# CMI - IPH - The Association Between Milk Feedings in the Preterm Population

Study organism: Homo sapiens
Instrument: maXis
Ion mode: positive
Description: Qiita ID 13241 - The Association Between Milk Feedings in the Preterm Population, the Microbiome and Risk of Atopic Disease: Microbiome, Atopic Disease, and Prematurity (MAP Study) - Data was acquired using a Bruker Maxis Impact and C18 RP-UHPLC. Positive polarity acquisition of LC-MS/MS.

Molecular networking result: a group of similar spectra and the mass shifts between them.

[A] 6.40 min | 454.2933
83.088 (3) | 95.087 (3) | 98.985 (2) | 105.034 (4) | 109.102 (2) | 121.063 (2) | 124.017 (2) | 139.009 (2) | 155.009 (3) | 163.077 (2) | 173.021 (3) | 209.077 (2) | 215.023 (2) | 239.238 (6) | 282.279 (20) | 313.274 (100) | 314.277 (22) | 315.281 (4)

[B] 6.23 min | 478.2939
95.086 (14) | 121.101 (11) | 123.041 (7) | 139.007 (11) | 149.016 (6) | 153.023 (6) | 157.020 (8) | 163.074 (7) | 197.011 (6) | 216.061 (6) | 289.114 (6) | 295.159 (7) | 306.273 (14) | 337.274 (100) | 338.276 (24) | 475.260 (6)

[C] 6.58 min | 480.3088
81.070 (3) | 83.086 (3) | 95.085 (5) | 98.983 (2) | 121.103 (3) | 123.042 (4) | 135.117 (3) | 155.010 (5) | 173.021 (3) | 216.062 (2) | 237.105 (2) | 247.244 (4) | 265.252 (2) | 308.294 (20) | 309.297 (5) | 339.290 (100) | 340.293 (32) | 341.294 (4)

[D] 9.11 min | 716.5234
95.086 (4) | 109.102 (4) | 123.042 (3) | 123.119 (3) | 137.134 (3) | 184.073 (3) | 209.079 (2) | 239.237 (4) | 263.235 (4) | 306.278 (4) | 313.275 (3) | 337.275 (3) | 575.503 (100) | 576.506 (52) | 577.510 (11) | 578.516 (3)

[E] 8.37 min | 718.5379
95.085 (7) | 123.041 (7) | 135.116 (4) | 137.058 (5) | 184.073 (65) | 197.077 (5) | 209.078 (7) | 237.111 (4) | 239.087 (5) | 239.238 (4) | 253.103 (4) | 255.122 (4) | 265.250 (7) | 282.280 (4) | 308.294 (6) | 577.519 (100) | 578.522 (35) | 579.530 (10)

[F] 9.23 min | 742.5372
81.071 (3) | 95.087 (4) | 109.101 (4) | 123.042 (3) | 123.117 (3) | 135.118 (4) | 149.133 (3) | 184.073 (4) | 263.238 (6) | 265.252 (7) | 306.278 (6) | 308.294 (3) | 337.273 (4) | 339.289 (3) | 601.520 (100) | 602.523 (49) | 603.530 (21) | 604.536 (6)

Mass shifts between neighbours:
F = D +C2H2 (26.014)
F = E +C2 (23.999)
F = C +C18H30O (262.228)
C = A +C2H2 (26.016)
C = B +H2 (2.015)

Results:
F: Assigned ions: 601.520 C39H69O4+, 265.252 C18H33O+, 263.238 C18H31O+, 135.118 C10H15+. Fragments are those of a phosphatidylethanolamine. Mass fits PE 36:3, C41H76NO8P, as [M+H]+.
D: phosphatidylethanolamine; PE 34:2; C39H74NO8P; [M+H]+.
E: The ion is best explained as C39H77NO8P+.
C: Peaks explained: 339.290 C21H39O3+, 308.294 C20H38NO+, 155.010 C3H8O5P+, 95.085 C7H11+. [M+H]+ of LPE 18:1, C23H46NO7P (rule-based lipid annotation).
A: Peaks explained: 313.274 C19H37O3+, 282.279 C18H36NO+, 239.238 C16H31O+. [M+H]+ of LPE 16:0, C21H44NO7P (rule-based lipid annotation).
B: Fragments are those of a lysophosphatidylethanolamine. Mass fits LPE 18:2, C23H44NO7P, as [M+H]+.
